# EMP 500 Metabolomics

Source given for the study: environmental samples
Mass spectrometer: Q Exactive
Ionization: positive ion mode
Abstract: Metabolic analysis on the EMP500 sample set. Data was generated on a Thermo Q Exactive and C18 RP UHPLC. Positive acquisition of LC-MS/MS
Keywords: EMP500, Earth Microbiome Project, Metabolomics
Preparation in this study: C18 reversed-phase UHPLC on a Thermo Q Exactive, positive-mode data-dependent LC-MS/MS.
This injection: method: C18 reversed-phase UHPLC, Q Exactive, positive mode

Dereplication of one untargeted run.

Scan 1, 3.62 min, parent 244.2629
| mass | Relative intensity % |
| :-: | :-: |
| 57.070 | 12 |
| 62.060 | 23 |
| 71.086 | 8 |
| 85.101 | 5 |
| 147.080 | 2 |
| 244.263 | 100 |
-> The ion is C15H34NO+. Confidence 1.00.
Fragment ions: 244.263 = C15H34NO+ (precursor); 85.101 = C6H13+; 71.086 = C5H11+; 62.060 = C2H8NO+; 57.070 = C4H9+

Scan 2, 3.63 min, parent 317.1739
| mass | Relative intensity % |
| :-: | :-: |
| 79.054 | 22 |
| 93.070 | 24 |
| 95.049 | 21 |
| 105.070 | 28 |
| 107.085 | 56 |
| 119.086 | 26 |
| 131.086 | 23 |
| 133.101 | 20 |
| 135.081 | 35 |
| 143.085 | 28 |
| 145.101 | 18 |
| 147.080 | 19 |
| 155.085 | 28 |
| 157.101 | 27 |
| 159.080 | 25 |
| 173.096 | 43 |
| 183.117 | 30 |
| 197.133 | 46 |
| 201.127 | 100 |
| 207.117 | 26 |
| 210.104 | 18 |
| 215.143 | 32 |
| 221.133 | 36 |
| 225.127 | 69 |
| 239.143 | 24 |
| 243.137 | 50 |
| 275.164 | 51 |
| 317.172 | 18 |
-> The ion is C19H25O4+. Confidence 1.00.
Fragment ions: 317.172 = C19H25O4+ (precursor); 275.164 = C17H23O3+; 243.137 = C16H19O2+; 239.143 = C17H19O+; 225.127 = C16H17O+; 221.133 = C17H17+; 215.143 = C15H19O+; 210.104 = C15H14O+•; 207.117 = C16H15+; 201.127 = C14H17O+; 197.133 = C15H17+; 183.117 = C14H15+; 173.096 = C12H13O+; 159.080 = C11H11O+; 157.101 = C12H13+; 155.085 = C12H11+; 147.080 = C10H11O+; 145.101 = C11H13+; 143.085 = C11H11+; 135.081 = C9H11O+; 133.101 = C10H13+; 131.086 = C10H11+; 119.086 = C9H11+; 107.085 = C8H11+; 105.070 = C8H9+; 95.049 = C6H7O+; 93.070 = C7H9+; 79.054 = C6H7+

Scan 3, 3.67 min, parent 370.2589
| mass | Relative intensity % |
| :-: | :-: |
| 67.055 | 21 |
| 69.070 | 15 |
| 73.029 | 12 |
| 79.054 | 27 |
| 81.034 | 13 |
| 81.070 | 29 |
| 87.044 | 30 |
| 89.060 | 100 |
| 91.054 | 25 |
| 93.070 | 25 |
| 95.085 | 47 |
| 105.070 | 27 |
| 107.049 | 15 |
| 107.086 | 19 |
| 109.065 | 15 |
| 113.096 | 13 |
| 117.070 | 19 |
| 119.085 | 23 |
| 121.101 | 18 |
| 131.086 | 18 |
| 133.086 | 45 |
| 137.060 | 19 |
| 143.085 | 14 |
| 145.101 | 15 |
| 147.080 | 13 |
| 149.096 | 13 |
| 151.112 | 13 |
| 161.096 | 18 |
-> Best ion formula, uncertain: C20H36NO5+. Confidence 0.81.
Fragment ions: 161.096 = C11H13O+; 151.112 = C10H15O+; 149.096 = C10H13O+; 147.080 = C10H11O+; 145.101 = C11H13+; 143.085 = C11H11+; 137.060 = C8H9O2+; 131.086 = C10H11+; 121.101 = C9H13+; 119.085 = C9H11+; 117.070 = C9H9+; 113.096 = C7H13O+; 109.065 = C7H9O+; 107.086 = C8H11+; 107.049 = C7H7O+; 105.070 = C8H9+; 95.085 = C7H11+; 93.070 = C7H9+; 91.054 = C7H7+; 87.044 = C4H7O2+; 81.070 = C6H9+; 81.034 = C5H5O+; 79.054 = C6H7+; 73.029 = C3H5O2+; 69.070 = C5H9+; 67.055 = C5H7+

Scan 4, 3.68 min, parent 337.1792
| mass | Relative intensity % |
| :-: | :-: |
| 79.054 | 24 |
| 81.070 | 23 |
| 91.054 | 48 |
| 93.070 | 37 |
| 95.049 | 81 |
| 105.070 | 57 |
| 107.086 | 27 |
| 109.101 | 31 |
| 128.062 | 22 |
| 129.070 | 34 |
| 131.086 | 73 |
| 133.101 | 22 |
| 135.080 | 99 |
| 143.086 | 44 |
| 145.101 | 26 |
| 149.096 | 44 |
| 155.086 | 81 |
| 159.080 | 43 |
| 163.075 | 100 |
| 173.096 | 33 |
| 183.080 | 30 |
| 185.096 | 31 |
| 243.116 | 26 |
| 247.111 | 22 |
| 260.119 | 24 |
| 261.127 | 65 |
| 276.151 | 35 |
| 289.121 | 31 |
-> Best ion formula, uncertain: C22H25O3+. Confidence 0.63.
Fragment ions: 289.121 = C20H17O2+; 276.151 = C20H20O+•; 261.127 = C19H17O+; 260.119 = C19H16O+•; 247.111 = C18H15O+; 243.116 = C19H15+; 185.096 = C13H13O+; 183.080 = C13H11O+; 173.096 = C12H13O+; 163.075 = C10H11O2+; 159.080 = C11H11O+; 155.086 = C12H11+; 149.096 = C10H13O+; 145.101 = C11H13+; 143.086 = C11H11+; 135.080 = C9H11O+; 133.101 = C10H13+; 131.086 = C10H11+; 129.070 = C10H9+; 128.062 = C10H8+•; 109.101 = C8H13+; 107.086 = C8H11+; 105.070 = C8H9+; 95.049 = C6H7O+; 93.070 = C7H9+; 91.054 = C7H7+; 81.070 = C6H9+; 79.054 = C6H7+

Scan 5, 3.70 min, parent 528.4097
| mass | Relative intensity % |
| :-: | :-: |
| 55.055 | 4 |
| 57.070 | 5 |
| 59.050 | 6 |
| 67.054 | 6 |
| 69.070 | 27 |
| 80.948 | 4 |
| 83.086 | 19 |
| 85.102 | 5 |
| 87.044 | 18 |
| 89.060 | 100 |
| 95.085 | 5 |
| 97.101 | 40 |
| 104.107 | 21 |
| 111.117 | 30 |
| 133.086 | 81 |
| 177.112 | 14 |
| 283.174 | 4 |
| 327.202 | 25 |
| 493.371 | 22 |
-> The ion is C26H58NO9+. Confidence 0.99.
Fragment ions: 493.371 = C26H53O8+; 327.202 = C14H31O8+; 283.174 = C12H27O7+; 177.112 = C8H17O4+; 133.086 = C6H13O3+; 111.117 = C8H15+; 97.101 = C7H13+; 95.085 = C7H11+; 89.060 = C4H9O2+; 87.044 = C4H7O2+; 85.102 = C6H13+; 83.086 = C6H11+; 69.070 = C5H9+; 67.054 = C5H7+; 59.050 = C3H7O+; 57.070 = C4H9+; 55.055 = C4H7+

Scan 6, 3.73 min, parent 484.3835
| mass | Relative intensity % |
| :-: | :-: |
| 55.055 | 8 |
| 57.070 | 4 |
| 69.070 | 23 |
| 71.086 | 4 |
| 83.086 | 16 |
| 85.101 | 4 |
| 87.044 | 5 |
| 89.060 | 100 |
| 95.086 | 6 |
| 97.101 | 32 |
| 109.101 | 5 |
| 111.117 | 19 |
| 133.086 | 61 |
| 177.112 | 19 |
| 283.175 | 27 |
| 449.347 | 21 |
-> Ion C24H54NO8+, likely [M+NH4]+ of C24H50O8; structure open. Confidence 0.98.
Chance of each structure for C24H50O8 [M+NH4]+: CCCCCCCCCCC(O)COCCOCCOCCOCCOCCOCCO: 0.48; OCCCCCCCCCCCCOCCOCCOCCOCCOCCOCCO: 0.04; other: 0.48
Fragment ions: 449.347 = C24H49O7+; 283.175 = C12H27O7+; 177.112 = C8H17O4+; 133.086 = C6H13O3+; 111.117 = C8H15+; 109.101 = C8H13+; 97.101 = C7H13+; 95.086 = C7H11+; 89.060 = C4H9O2+; 87.044 = C4H7O2+; 85.101 = C6H13+; 83.086 = C6H11+; 71.086 = C5H11+; 69.070 = C5H9+; 57.070 = C4H9+; 55.055 = C4H7+

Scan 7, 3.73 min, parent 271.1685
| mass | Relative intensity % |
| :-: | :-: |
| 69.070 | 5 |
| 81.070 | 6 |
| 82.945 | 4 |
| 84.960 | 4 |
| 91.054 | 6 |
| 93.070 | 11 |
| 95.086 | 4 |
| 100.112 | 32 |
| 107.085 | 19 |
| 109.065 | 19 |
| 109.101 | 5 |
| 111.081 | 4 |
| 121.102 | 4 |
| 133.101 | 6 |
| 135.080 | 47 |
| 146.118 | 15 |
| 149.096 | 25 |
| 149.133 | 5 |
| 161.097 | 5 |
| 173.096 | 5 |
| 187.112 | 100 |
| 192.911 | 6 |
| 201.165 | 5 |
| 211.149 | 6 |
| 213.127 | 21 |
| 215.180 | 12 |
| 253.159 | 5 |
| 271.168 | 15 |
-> The ion is C18H23O2+. Confidence 0.90.
Chance of each structure for C18H22O2 [M+H]+: CC(=O)C=CC=C(C)C=Cc1c(C)cc(O)c(C)c1C: 0.13; CC(C=O)=CC=CC=C(C)C=CC=C1CCCC=C1O: 0.04; COc1cc(C)c(C=CC(C)=CC=CC=O)c(C)c1C: 0.03; other: 0.80
Fragment ions: 271.168 = C18H23O2+ (precursor); 253.159 = C18H21O+; 215.180 = C16H23+; 213.127 = C15H17O+; 211.149 = C16H19+; 187.112 = C13H15O+; 173.096 = C12H13O+; 161.097 = C11H13O+; 149.133 = C11H17+; 149.096 = C10H13O+; 135.080 = C9H11O+; 133.101 = C10H13+; 121.102 = C9H13+; 111.081 = C7H11O+; 109.101 = C8H13+; 109.065 = C7H9O+; 107.085 = C8H11+; 95.086 = C7H11+; 93.070 = C7H9+; 91.054 = C7H7+; 81.070 = C6H9+; 69.070 = C5H9+

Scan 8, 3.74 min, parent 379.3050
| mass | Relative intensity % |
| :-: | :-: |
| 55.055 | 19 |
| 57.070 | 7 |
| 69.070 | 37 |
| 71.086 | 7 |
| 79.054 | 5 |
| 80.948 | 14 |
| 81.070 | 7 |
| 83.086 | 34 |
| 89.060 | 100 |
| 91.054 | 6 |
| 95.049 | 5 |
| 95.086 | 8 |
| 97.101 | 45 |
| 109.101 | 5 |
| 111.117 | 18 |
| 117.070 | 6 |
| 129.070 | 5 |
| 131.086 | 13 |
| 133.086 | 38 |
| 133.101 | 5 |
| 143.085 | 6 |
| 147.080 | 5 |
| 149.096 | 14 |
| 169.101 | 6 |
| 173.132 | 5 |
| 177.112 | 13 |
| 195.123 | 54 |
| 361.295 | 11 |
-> Ion C20H43O6+, likely [M+H]+ of C20H42O6; structure open. Confidence 0.95.
Chance of each structure for C20H42O6 [M+H]+: OCCCCCCCCCCCCOCCOCCOCCOCCO: 0.24; other: 0.76
Fragment ions: 361.295 = C20H41O5+; 195.123 = C8H19O5+; 177.112 = C8H17O4+; 173.132 = C13H17+; 149.096 = C10H13O+; 147.080 = C10H11O+; 143.085 = C11H11+; 133.101 = C10H13+; 133.086 = C6H13O3+; 131.086 = C10H11+; 129.070 = C10H9+; 117.070 = C9H9+; 111.117 = C8H15+; 109.101 = C8H13+; 97.101 = C7H13+; 95.086 = C7H11+; 95.049 = C6H7O+; 91.054 = C7H7+; 89.060 = C4H9O2+; 83.086 = C6H11+; 81.070 = C6H9+; 79.054 = C6H7+; 71.086 = C5H11+; 69.070 = C5H9+; 57.070 = C4H9+; 55.055 = C4H7+

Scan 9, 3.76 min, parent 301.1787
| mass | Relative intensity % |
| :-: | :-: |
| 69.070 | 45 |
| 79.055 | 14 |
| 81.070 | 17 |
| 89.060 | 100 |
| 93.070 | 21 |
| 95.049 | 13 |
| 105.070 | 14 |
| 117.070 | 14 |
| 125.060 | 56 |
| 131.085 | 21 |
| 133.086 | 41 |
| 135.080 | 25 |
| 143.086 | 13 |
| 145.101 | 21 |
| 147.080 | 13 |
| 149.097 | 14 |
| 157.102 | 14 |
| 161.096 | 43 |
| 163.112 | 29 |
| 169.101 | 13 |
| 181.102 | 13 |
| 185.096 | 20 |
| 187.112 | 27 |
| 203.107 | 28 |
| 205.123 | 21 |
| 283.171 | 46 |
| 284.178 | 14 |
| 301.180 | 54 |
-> The ion is C19H25O3+. Confidence 1.00.
Fragment ions: 301.180 = C19H25O3+ (precursor); 284.178 = C19H24O2+•; 205.123 = C13H17O2+; 203.107 = C13H15O2+; 187.112 = C13H15O+; 185.096 = C13H13O+; 181.102 = C14H13+; 169.101 = C13H13+; 163.112 = C11H15O+; 161.096 = C11H13O+; 157.102 = C12H13+; 149.097 = C10H13O+; 147.080 = C10H11O+; 145.101 = C11H13+; 143.086 = C11H11+; 135.080 = C9H11O+; 131.085 = C10H11+; 125.060 = C7H9O2+; 117.070 = C9H9+; 105.070 = C8H9+; 95.049 = C6H7O+; 93.070 = C7H9+; 81.070 = C6H9+; 79.055 = C6H7+; 69.070 = C5H9+

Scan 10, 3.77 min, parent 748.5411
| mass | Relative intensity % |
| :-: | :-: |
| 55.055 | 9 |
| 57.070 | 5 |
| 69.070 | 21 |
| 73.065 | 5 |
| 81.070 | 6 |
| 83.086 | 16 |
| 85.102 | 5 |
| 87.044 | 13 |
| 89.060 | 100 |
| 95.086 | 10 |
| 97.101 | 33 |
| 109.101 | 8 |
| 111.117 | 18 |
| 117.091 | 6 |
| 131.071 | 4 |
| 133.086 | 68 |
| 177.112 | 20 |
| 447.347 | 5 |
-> Ion C36H78NO14+, likely [M+NH4]+ of C36H74O14; structure open. Class: Organooxygen compounds. Confidence 0.91.
Fragment ions: 177.112 = C8H17O4+; 133.086 = C6H13O3+; 131.071 = C6H11O3+; 117.091 = C6H13O2+; 111.117 = C8H15+; 109.101 = C8H13+; 97.101 = C7H13+; 95.086 = C7H11+; 89.060 = C4H9O2+; 87.044 = C4H7O2+; 85.102 = C6H13+; 83.086 = C6H11+; 81.070 = C6H9+; 73.065 = C4H9O+; 69.070 = C5H9+; 57.070 = C4H9+; 55.055 = C4H7+

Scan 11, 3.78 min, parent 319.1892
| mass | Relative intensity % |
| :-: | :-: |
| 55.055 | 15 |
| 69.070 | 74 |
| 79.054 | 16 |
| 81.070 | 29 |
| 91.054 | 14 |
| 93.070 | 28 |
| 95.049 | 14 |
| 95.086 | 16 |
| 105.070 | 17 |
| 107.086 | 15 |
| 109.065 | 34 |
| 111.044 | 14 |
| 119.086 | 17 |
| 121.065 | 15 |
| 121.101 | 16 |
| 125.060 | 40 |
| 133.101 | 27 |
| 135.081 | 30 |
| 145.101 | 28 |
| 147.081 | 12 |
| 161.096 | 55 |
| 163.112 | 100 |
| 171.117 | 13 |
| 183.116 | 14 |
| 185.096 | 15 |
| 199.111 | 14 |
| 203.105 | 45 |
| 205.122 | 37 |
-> The ion is C19H27O4+. Confidence 1.00.
Fragment ions: 205.122 = C13H17O2+; 199.111 = C14H15O+; 185.096 = C13H13O+; 183.116 = C14H15+; 171.117 = C13H15+; 163.112 = C11H15O+; 161.096 = C11H13O+; 147.081 = C10H11O+; 145.101 = C11H13+; 135.081 = C9H11O+; 133.101 = C10H13+; 125.060 = C7H9O2+; 121.101 = C9H13+; 121.065 = C8H9O+; 119.086 = C9H11+; 111.044 = C6H7O2+; 109.065 = C7H9O+; 107.086 = C8H11+; 105.070 = C8H9+; 95.086 = C7H11+; 95.049 = C6H7O+; 93.070 = C7H9+; 91.054 = C7H7+; 81.070 = C6H9+; 79.054 = C6H7+; 69.070 = C5H9+; 55.055 = C4H7+

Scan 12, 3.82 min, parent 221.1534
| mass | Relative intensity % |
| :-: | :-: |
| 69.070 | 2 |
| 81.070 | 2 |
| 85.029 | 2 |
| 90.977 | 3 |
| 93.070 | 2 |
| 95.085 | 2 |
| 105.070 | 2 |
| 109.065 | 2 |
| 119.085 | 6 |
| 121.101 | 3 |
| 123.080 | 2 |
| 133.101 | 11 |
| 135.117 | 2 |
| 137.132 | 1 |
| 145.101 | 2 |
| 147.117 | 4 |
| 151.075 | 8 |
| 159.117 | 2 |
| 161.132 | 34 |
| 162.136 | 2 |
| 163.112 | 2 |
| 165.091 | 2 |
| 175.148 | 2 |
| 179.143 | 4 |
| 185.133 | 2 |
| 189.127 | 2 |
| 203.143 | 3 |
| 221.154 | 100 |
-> The ion is C14H21O2+. Confidence 1.00.
Fragment ions: 221.154 = C14H21O2+ (precursor); 203.143 = C14H19O+; 189.127 = C13H17O+; 185.133 = C14H17+; 179.143 = C12H19O+; 175.148 = C13H19+; 165.091 = C10H13O2+; 163.112 = C11H15O+; 161.132 = C12H17+; 159.117 = C12H15+; 151.075 = C9H11O2+; 147.117 = C11H15+; 145.101 = C11H13+; 137.132 = C10H17+; 135.117 = C10H15+; 133.101 = C10H13+; 123.080 = C8H11O+; 121.101 = C9H13+; 119.085 = C9H11+; 109.065 = C7H9O+; 105.070 = C8H9+; 95.085 = C7H11+; 93.070 = C7H9+; 85.029 = C4H5O2+; 81.070 = C6H9+; 69.070 = C5H9+

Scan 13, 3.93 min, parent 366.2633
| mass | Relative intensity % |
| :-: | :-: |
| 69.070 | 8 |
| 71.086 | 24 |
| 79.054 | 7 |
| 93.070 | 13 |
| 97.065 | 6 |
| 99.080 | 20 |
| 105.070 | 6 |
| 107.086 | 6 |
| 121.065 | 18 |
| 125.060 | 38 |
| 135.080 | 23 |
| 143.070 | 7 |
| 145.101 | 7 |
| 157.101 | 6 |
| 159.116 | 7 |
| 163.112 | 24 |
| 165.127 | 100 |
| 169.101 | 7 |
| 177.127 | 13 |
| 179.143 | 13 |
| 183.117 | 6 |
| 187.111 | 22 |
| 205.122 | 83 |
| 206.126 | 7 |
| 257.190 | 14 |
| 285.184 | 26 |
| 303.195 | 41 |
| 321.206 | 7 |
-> The ion is C21H36NO4+. Confidence 0.99.
Fragment ions: 321.206 = C19H29O4+; 303.195 = C19H27O3+; 285.184 = C19H25O2+; 257.190 = C18H25O+; 205.122 = C13H17O2+; 187.111 = C13H15O+; 183.117 = C14H15+; 179.143 = C12H19O+; 177.127 = C12H17O+; 169.101 = C13H13+; 165.127 = C11H17O+; 163.112 = C11H15O+; 159.116 = C12H15+; 157.101 = C12H13+; 145.101 = C11H13+; 143.070 = C7H11O3+; 135.080 = C9H11O+; 125.060 = C7H9O2+; 121.065 = C8H9O+; 107.086 = C8H11+; 105.070 = C8H9+; 99.080 = C6H11O+; 97.065 = C6H9O+; 93.070 = C7H9+; 79.054 = C6H7+; 71.086 = C5H11+; 69.070 = C5H9+

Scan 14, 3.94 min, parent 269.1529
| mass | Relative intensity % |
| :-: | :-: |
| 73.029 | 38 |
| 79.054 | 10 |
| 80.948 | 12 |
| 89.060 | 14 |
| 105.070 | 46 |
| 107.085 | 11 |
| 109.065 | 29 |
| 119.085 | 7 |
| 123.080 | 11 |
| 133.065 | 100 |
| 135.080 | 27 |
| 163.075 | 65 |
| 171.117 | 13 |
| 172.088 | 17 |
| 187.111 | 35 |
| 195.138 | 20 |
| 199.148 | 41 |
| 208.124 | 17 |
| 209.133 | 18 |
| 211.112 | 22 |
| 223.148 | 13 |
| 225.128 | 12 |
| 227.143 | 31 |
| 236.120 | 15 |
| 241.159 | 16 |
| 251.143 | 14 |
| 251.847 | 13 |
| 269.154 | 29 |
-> The ion is C18H21O2+. Confidence 1.00.
Fragment ions: 269.154 = C18H21O2+ (precursor); 251.143 = C18H19O+; 241.159 = C17H21O+; 236.120 = C17H16O+•; 227.143 = C16H19O+; 225.128 = C16H17O+; 223.148 = C17H19+; 211.112 = C15H15O+; 209.133 = C16H17+; 208.124 = C16H16+•; 199.148 = C15H19+; 187.111 = C13H15O+; 172.088 = C12H12O+•; 171.117 = C13H15+; 163.075 = C10H11O2+; 135.080 = C9H11O+; 133.065 = C9H9O+; 123.080 = C8H11O+; 119.085 = C9H11+; 109.065 = C7H9O+; 107.085 = C8H11+; 105.070 = C8H9+; 79.054 = C6H7+; 73.029 = C3H5O2+

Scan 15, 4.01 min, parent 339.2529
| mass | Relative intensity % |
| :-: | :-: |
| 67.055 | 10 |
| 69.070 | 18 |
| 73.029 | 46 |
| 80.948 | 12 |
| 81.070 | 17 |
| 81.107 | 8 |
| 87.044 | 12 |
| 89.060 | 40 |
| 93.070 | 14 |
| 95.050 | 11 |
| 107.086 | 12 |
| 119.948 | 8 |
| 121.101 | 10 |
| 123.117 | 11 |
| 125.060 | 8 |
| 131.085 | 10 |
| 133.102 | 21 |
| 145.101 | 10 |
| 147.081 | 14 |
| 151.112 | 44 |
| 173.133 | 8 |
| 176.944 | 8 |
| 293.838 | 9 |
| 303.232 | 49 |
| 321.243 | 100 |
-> Ion C20H35O4+, likely [M+H]+ of C20H34O4; structure open. Confidence 0.85.
Fragment ions: 321.243 = C20H33O3+; 303.232 = C20H31O2+; 173.133 = C13H17+; 151.112 = C10H15O+; 147.081 = C10H11O+; 145.101 = C11H13+; 133.102 = C10H13+; 131.085 = C10H11+; 125.060 = C7H9O2+; 123.117 = C9H15+; 121.101 = C9H13+; 107.086 = C8H11+; 95.050 = C6H7O+; 93.070 = C7H9+; 87.044 = C4H7O2+; 81.070 = C6H9+; 73.029 = C3H5O2+; 69.070 = C5H9+; 67.055 = C5H7+

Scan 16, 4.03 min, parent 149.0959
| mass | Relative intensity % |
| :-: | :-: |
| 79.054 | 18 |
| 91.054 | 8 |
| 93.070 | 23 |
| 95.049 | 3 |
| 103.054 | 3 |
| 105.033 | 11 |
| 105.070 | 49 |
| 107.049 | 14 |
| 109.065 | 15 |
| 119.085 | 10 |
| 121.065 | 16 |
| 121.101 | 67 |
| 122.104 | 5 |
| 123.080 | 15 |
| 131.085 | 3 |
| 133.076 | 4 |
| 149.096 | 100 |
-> The ion is C10H13O+. Confidence 1.00.
Fragment ions: 149.096 = C10H13O+ (precursor); 131.085 = C10H11+; 123.080 = C8H11O+; 121.101 = C9H13+; 121.065 = C8H9O+; 119.085 = C9H11+; 109.065 = C7H9O+; 107.049 = C7H7O+; 105.070 = C8H9+; 105.033 = C7H5O+; 103.054 = C8H7+; 95.049 = C6H7O+; 93.070 = C7H9+; 91.054 = C7H7+; 79.054 = C6H7+

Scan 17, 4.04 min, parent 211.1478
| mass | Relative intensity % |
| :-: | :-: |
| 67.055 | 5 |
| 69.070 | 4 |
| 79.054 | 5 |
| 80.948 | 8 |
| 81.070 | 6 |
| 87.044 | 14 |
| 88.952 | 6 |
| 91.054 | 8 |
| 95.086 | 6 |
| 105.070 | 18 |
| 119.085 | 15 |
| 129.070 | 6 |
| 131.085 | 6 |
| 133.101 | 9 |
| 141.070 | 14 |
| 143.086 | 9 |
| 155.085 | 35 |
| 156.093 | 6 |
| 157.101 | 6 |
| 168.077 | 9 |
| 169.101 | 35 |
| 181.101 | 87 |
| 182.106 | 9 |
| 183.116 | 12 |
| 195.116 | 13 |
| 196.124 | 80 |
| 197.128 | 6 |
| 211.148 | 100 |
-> The ion is C16H19+. Confidence 0.99.
Fragment ions: 211.148 = C16H19+ (precursor); 196.124 = C15H16+•; 195.116 = C15H15+; 183.116 = C14H15+; 181.101 = C14H13+; 169.101 = C13H13+; 157.101 = C12H13+; 155.085 = C12H11+; 143.086 = C11H11+; 141.070 = C11H9+; 133.101 = C10H13+; 131.085 = C10H11+; 129.070 = C10H9+; 119.085 = C9H11+; 105.070 = C8H9+; 95.086 = C7H11+; 91.054 = C7H7+; 81.070 = C6H9+; 79.054 = C6H7+; 69.070 = C5H9+; 67.055 = C5H7+

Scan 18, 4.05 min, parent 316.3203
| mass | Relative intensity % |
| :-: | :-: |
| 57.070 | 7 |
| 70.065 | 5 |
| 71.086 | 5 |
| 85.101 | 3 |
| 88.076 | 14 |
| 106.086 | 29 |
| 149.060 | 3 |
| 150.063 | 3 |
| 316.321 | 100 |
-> The ion is C19H42NO2+. Confidence 1.00.
Fragment ions: 316.321 = C19H42NO2+ (precursor); 85.101 = C6H13+; 71.086 = C5H11+; 57.070 = C4H9+

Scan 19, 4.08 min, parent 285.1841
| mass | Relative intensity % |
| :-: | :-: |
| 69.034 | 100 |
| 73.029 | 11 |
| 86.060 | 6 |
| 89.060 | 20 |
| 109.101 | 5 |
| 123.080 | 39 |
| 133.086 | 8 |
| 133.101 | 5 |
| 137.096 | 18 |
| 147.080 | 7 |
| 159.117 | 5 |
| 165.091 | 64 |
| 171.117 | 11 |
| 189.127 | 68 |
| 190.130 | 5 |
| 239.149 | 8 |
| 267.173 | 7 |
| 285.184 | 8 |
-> The ion is C19H25O2+. Confidence 1.00.
Fragment ions: 285.184 = C19H25O2+ (precursor); 267.173 = C19H23O+; 189.127 = C13H17O+; 171.117 = C13H15+; 165.091 = C10H13O2+; 159.117 = C12H15+; 147.080 = C10H11O+; 137.096 = C9H13O+; 133.101 = C10H13+; 123.080 = C8H11O+; 109.101 = C8H13+; 73.029 = C3H5O2+; 69.034 = C4H5O+

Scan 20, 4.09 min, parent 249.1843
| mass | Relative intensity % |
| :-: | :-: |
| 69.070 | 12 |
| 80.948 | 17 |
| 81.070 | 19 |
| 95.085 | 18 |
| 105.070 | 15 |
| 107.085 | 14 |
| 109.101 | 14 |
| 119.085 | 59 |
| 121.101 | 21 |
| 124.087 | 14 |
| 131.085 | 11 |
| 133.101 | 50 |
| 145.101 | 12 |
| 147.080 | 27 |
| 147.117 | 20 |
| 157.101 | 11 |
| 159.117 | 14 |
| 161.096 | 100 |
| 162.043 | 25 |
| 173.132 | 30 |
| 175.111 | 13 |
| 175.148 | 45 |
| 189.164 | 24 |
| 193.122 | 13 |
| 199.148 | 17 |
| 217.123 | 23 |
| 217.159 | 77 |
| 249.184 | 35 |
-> The ion is C16H25O2+. Confidence 1.00.
Fragment ions: 249.184 = C16H25O2+ (precursor); 217.159 = C15H21O+; 199.148 = C15H19+; 193.122 = C12H17O2+; 189.164 = C14H21+; 175.148 = C13H19+; 175.111 = C12H15O+; 173.132 = C13H17+; 161.096 = C11H13O+; 159.117 = C12H15+; 147.117 = C11H15+; 147.080 = C10H11O+; 145.101 = C11H13+; 133.101 = C10H13+; 131.085 = C10H11+; 121.101 = C9H13+; 119.085 = C9H11+; 109.101 = C8H13+; 107.085 = C8H11+; 105.070 = C8H9+; 95.085 = C7H11+; 81.070 = C6H9+; 69.070 = C5H9+
